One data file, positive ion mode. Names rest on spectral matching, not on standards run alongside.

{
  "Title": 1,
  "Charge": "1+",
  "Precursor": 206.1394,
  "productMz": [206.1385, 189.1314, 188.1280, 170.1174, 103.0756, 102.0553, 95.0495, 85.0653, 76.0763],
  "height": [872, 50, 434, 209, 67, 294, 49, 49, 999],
  "annotation": ["C9H20NO4+ (precursor)", "", "C9H18NO3+", "C9H16NO2+", "C5H11O2+ (*C(O)C(C)(C)CO)", "C4H8NO2+ (*C(=O)NCCCO)", "C6H7O+", "C5H9O+", "C3H10NO+"]
}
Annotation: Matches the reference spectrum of Dexpanthenol. Formula C9H19NO4, ion [M+H]+, structure CC(C)(CO)C(O)C(=O)NCCCO. (Lipids and lipid-like molecules > Fatty Acyls). It comes off at 0.5 min.

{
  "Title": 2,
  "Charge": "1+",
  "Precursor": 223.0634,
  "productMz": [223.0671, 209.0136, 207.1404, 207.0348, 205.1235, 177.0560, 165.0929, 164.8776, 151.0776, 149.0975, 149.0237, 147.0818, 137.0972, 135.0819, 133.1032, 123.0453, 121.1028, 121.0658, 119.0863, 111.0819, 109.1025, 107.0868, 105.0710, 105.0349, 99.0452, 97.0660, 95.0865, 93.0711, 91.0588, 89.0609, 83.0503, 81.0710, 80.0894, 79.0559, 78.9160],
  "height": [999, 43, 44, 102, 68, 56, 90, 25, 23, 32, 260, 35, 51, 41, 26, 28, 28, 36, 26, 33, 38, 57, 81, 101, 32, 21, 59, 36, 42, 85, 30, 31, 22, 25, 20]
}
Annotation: No confident match or formula. It comes off at 0.4 min.

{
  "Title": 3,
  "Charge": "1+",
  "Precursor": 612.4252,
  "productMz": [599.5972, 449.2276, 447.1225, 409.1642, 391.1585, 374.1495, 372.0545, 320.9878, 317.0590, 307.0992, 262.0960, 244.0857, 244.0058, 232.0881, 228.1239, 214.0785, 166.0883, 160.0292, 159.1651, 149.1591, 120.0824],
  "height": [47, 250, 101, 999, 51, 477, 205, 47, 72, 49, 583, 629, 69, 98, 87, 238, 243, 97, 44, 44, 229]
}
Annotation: No annotation. It comes off at 0.6 min.

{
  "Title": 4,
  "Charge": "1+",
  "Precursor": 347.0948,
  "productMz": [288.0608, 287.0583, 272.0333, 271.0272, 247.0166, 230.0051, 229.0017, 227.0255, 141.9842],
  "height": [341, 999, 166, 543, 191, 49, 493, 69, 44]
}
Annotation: Unassigned. It comes off at 0.4 min.

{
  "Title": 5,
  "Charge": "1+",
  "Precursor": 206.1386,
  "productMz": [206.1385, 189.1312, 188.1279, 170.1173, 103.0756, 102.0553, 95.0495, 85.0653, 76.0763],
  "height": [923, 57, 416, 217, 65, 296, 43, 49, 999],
  "annotation": ["C9H20NO4+ (precursor)", "", "C9H18NO3+", "C9H16NO2+", "C5H11O2+ (*C(O)C(C)(C)CO)", "C4H8NO2+ (*C(=O)NCCCO)", "C6H7O+", "C5H9O+", "C3H10NO+"]
}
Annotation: C9H19NO4, seen as [M+H]+. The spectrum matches Dexpanthenol, CC(C)(CO)C(O)C(=O)NCCCO (MSI level 2). Compound class: Lipids and lipid-like molecules / Fatty Acyls. It comes off at 0.6 min.

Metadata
Species: Homo sapiens
Mass spectrometer: Q Exactive
Preparation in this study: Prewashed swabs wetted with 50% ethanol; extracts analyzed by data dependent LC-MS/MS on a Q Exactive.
Run details: extract: 50% ethanol swab; material: skin and surface swab
Title: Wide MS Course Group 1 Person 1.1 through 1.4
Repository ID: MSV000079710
